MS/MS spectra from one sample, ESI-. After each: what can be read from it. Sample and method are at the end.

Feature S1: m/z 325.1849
(64.010;0.01); (79.956;0.01); (80.922;0.01); (99.924;0.01); (115.919;0.03); (116.927;0.01); (118.923;0.01); (119.049;0.01); (131.875;0.01); (145.918;0.01); (167.980;0.01); (170.003;0.01); (183.011;0.34) <C8H7O3S->; (184.019;0.01); (190.847;0.01); (197.027;0.08) <C9H9O3S->; (198.036;0.01); (216.010;0.01); (230.026;0.01); (239.073;0.01); (306.837;0.01); (325.185;1.00) <C18H29O3S- (precursor)>
-> Likely formula C18H30O3S ([M-H]-, ion C18H29O3S-). Likely class: Benzene and substituted derivatives. Observed at 0.1 min. Energy setting: 40.
Ranked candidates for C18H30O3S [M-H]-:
  14% 4-dodecan-3-ylbenzenesulfonic acid, CCCCCCCCCC(CC)c1ccc(S(=O)(=O)O)cc1
  7% 4-dodecan-6-ylbenzenesulfonic acid, CCCCCCC(CCCCC)c1ccc(S(=O)(=O)O)cc1
  5% 3-dodecan-3-ylbenzenesulfonic acid, CCCCCCCCCC(CC)c1cccc(S(=O)(=O)O)c1
  5% 4-dodecan-2-ylbenzenesulfonic acid, CCCCCCCCCCC(C)c1ccc(S(=O)(=O)O)cc1
  69% other

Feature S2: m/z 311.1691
(79.955;0.02); (84.959;0.01); (118.923;0.01); (119.049;0.01); (170.003;0.02); (183.011;0.63) <C8H7O3S->; (184.019;0.04); (197.027;0.07) <C9H9O3S->; (202.993;0.01); (211.042;0.01); (214.888;0.01); (216.009;0.02); (311.169;1.00) <C17H27O3S- (precursor)>
-> Likely formula C17H28O3S ([M-H]-, ion C17H27O3S-). Likely class: Benzene and substituted derivatives. Observed at 0.1 min. Energy setting: 40.
Ranked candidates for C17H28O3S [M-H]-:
  13% 4-undecan-3-ylbenzenesulfonic acid, CCCCCCCCC(CC)c1ccc(S(=O)(=O)O)cc1
  11% 4-undecan-6-ylbenzenesulfonic acid, CCCCCC(CCCCC)c1ccc(S(=O)(=O)O)cc1
  7% C11-LAS, CCCCCCC(CCCC)c1ccc(S(=O)(=O)O)cc1
  7% 4-undecan-2-ylbenzenesulfonic acid, CCCCCCCCCC(C)c1ccc(S(=O)(=O)O)cc1
  62% other

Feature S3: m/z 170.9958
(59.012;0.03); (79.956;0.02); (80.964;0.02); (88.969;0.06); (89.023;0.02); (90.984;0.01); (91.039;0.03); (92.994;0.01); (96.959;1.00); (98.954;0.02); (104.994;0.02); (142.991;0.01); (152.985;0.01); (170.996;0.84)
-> No annotation. Observed at 0.5 min. Energy setting: 40.

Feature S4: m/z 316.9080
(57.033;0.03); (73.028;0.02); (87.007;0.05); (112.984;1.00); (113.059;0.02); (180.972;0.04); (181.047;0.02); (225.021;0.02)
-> Not annotated. Observed at 0.6 min. Energy setting: 40.

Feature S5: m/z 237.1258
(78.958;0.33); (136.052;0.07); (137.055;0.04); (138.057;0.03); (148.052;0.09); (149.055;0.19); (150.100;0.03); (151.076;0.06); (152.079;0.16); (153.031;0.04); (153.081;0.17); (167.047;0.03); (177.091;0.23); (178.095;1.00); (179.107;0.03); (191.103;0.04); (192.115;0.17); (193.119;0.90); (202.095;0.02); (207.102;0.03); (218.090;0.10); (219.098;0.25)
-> Not annotated. Observed at 0.7 min. Energy setting: 40.

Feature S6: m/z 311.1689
(79.956;0.03); (170.004;0.01); (183.011;0.24) <C8H7O3S->; (184.019;0.01); (197.027;0.24) <C9H9O3S->; (198.035;0.03) <C9H10O3S-•>; (211.043;0.01) <C10H11O3S->; (216.009;0.01); (225.059;0.01); (230.026;0.02); (239.075;0.01); (311.169;1.00) <C17H27O3S- (precursor)>
-> Likely formula C17H28O3S ([M-H]-, ion C17H27O3S-). Likely class: Benzene and substituted derivatives. Observed at 0.8 min. Energy setting: 40.
Ranked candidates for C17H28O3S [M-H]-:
  13% 4-undecan-3-ylbenzenesulfonic acid, CCCCCCCCC(CC)c1ccc(S(=O)(=O)O)cc1
  11% 4-undecan-6-ylbenzenesulfonic acid, CCCCCC(CCCCC)c1ccc(S(=O)(=O)O)cc1
  7% C11-LAS, CCCCCCC(CCCC)c1ccc(S(=O)(=O)O)cc1
  7% 4-undecan-2-ylbenzenesulfonic acid, CCCCCCCCCC(C)c1ccc(S(=O)(=O)O)cc1
  62% other

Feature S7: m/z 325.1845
(79.956;0.01); (133.065;0.01); (183.011;0.05) <C8H7O3S->; (184.020;0.01); (197.027;0.43) <C9H9O3S->; (198.035;0.05) <C9H10O3S-•>; (211.043;0.02) <C10H11O3S->; (230.026;0.04); (253.091;0.01); (325.185;1.00) <C18H29O3S- (precursor)>
-> Likely formula C18H30O3S ([M-H]-, ion C18H29O3S-). Likely class: Benzene and substituted derivatives. Observed at 0.8 min. Energy setting: 40.
Ranked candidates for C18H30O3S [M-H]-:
  28% 4-dodecan-3-ylbenzenesulfonic acid, CCCCCCCCCC(CC)c1ccc(S(=O)(=O)O)cc1
  72% other

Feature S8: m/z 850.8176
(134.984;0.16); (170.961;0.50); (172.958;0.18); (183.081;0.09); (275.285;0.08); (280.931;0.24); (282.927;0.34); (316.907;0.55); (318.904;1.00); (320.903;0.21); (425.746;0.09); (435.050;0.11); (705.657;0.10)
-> Unassigned. Observed at 0.8 min. Energy setting: 40.

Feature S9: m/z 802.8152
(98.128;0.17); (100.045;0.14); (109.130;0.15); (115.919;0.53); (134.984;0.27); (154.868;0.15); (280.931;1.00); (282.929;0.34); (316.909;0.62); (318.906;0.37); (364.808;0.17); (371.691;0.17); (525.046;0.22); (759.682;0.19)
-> Unassigned. Observed at 0.9 min. Energy setting: 40.

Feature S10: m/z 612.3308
(59.012;0.03); (62.919;0.01); (78.958;0.12); (122.005;0.01); (152.995;0.03); (168.042;0.04) <C4H11NO4P->; (224.070;0.02); (229.196;0.04); (242.081;0.07); (283.243;0.27) <C21H31->; (327.234;1.00) <C22H31O2->; (552.310;0.37) <C29H47NO7P- loss of C2H4O2>
-> Fragments are those of a lysophosphatidylcholine. Mass fits LPC 22:6, C30H50NO7P, as [M+HCOO]-. The chain is known only by its carbons and double bonds. Observed at 0.9 min. Energy setting: 40.

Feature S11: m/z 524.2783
(59.012;0.09); (78.958;0.20); (83.049;0.02); (117.070;0.01); (119.086;0.01); (133.101;0.01); (140.011;0.10) <C2H7NO4P->; (149.133;0.01); (152.995;0.02); (191.180;0.01); (196.038;0.04); (214.048;0.11) <C5H13NO6P->; (229.197;0.07) <C17H25->; (249.187;0.02); (283.243;0.44) <C21H31->; (297.225;0.01); (327.234;1.00) <C22H31O2->; (524.279;0.07) <C27H43NO7P- (precursor)>
-> LPE 22:6, C27H44NO7P, [M-H]-; lysophosphatidylethanolamine by its class-specific fragments. Double-bond position and branching are not determined. Observed at 1.0 min. Energy setting: 40.

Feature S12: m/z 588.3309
(59.012;0.04); (78.958;0.08); (152.995;0.03); (168.042;0.02); (215.810;0.01); (224.069;0.01); (242.080;0.05) <C7H17NO6P->; (259.244;0.04) <C19H31->; (303.233;1.00) <C20H31O2->; (320.902;0.01); (528.310;0.32) <C27H47NO7P- loss of C2H4O2>
-> Level 3: LPC 20:4 | C28H50NO7P | [M+HCOO]-. Observed at 1.0 min. Energy setting: 40.

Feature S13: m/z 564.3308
(78.958;0.05); (152.995;0.01); (168.042;0.01); (242.081;0.03); (279.233;1.00) <C18H31O2->; (504.310;0.23) <C25H47NO7P- loss of C2H4O2>
-> LPC 18:2, C26H50NO7P, [M+HCOO]-; lysophosphatidylcholine by its class-specific fragments. Observed at 1.0 min. Energy setting: 40.

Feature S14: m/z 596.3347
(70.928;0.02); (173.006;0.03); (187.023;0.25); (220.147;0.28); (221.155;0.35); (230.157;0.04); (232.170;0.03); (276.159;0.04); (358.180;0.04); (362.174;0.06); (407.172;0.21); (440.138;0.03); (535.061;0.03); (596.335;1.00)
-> Unknown. Observed at 1.1 min. Energy setting: 40.

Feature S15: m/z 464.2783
(78.958;0.04); (140.010;0.02); (196.038;0.01); (214.048;0.02); (267.233;1.00) <C17H31O2->; (464.280;0.06) <C22H43NO7P- (precursor)>
-> Fragments are those of a lysophosphatidylethanolamine. Mass fits LPE 17:1, C22H44NO7P, as [M-H]-. Observed at 1.1 min. Energy setting: 40.

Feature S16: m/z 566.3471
(68.982;0.03); (78.957;0.08); (152.995;0.02); (224.070;0.01); (242.081;0.02); (281.248;1.00) <C18H33O2->; (506.325;0.25) <C25H49NO7P- loss of C2H4O2>
-> Lipid: LPC 18:1 (C26H52NO7P, [M+HCOO]-). Observed at 1.2 min. Energy setting: 40.

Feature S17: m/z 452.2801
(78.958;0.16); (140.011;0.05) <C2H7NO4P->; (196.037;0.09) <C5H11NO5P->; (214.049;0.02); (255.233;1.00) <C16H31O2->; (452.279;0.23) <C21H43NO7P- (precursor)>
-> Level 3: LPE 16:0 | C21H44NO7P | [M-H]-. Observed at 1.3 min. Energy setting: 40.

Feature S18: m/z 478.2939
(72.992;0.03); (78.957;0.16); (86.862;0.02); (122.985;0.02); (140.011;0.03); (155.037;0.02); (196.038;0.10) <C5H11NO5P->; (206.890;0.02); (214.050;0.03); (265.224;0.02); (281.249;1.00) <C18H33O2->; (382.833;0.02); (431.238;0.02); (478.295;0.23) <C23H45NO7P- (precursor)>
-> LPE 18:1, C23H46NO7P, [M-H]-; lysophosphatidylethanolamine by its class-specific fragments. Observed at 1.3 min. Energy setting: 40.

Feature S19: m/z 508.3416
(78.958;0.18); (152.995;0.02); (168.042;0.03); (224.069;0.09) <C7H15NO5P->; (242.080;0.02); (283.264;1.00) <C18H35O2->; (508.341;0.20) <C25H51NO7P- (precursor)>
-> Likely formula C25H52NO7P ([M-H]-, ion C25H51NO7P-). Likely class: Glycerophospholipids. Observed at 1.7 min. Energy setting: 40.
Ranked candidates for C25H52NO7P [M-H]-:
  47% CCCCCCCCCCCCCCCCCC(=O)OCC(O)COP(=O)(O)OCCN(C)C
  53% other

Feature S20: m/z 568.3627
(78.958;0.16); (152.995;0.03); (168.042;0.03); (224.069;0.08) <C7H15NO5P->; (242.081;0.02); (283.264;1.00) <C18H35O2->; (508.341;0.59) <C25H51NO7P- loss of C2H4O2>
-> Level 3: LPC 18:0 | C26H54NO7P | [M+HCOO]-. Observed at 1.8 min. Energy setting: 40.

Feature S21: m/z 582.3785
(78.958;0.16); (152.994;0.04); (224.070;0.06); (297.280;1.00) <C19H37O2->; (334.031;0.04); (522.357;0.52) <C26H53NO7P- loss of C2H4O2>; (549.783;0.05)
-> Lipid: LPC 19:0 (C27H56NO7P, [M+HCOO]-). Observed at 2.0 min. Energy setting: 40.

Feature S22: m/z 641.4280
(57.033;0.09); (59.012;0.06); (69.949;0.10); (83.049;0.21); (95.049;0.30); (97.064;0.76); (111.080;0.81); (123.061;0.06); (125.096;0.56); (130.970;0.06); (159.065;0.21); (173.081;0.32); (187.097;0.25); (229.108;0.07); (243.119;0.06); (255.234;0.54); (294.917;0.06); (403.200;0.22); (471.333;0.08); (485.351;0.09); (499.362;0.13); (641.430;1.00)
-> No confident match or formula. Observed at 2.6 min. Energy setting: 40.

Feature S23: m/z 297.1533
(62.963;0.01); (79.956;0.01); (119.049;0.01); (170.003;0.01); (183.011;0.52) <C8H7O3S->; (184.019;0.03); (197.027;0.05) <C9H9O3S->; (198.035;0.01); (216.010;0.02); (225.060;0.01); (228.989;0.01); (230.025;0.01); (239.076;0.01); (297.153;1.00) <C16H25O3S- (precursor)>
-> Likely formula C16H26O3S ([M-H]-, ion C16H25O3S-). Likely class: Benzene and substituted derivatives. Observed at 2.7 min. Energy setting: 40.
Ranked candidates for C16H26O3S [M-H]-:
  19% 4-decan-3-ylbenzenesulfonic acid, CCCCCCCC(CC)c1ccc(S(=O)(=O)O)cc1
  7% 4-decan-2-ylbenzenesulfonic acid, CCCCCCCCC(C)c1ccc(S(=O)(=O)O)cc1
  5% 4-decylbenzenesulfonic acid, CCCCCCCCCCc1ccc(S(=O)(=O)O)cc1
  4% 4-decan-5-ylbenzenesulfonic acid, CCCCCC(CCCC)c1ccc(S(=O)(=O)O)cc1
  4% C10-LAS, CCCCCCC(CCC)c1ccc(S(=O)(=O)O)cc1
  61% other

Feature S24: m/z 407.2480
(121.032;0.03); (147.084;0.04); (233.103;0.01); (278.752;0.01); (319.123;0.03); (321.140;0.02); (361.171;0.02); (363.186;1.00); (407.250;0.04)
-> Unassigned. Observed at 3.5 min. Energy setting: 40.

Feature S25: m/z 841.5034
(59.012;0.05); (70.014;0.04); (78.957;0.06); (93.996;0.02); (115.919;0.03); (152.995;0.08); (216.035;0.03); (259.243;0.06) <C19H31->; (283.243;0.24) <C21H31->; (303.233;1.00) <C20H31O2->; (327.233;0.63) <C22H31O2->; (841.504;0.26) <C48H74O10P- (precursor)>
-> [M-H]- of PG 20:4_22:6, C48H75O10P (rule-based lipid annotation). Observed at 3.5 min. Energy setting: 40.

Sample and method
Source: Mus musculus
Acquired on: Thermo Q Exactive Plus Orbitrap
Preparation in this study: Heart tissue two-phase lipid extraction, dried and resuspended in acetonitrile/isopropanol/water. CSH C18 UHPLC, Q Exactive Plus, positive and negative ESI, full MS plus data-dependent MS/MS.
Sample metadata: material: heart; method: negative ion mode, reversed phase C18; treatment: sham surgery (control); time: 8 weeks post-surgery; genotype: Fgf21 floxed control (wild type)
Data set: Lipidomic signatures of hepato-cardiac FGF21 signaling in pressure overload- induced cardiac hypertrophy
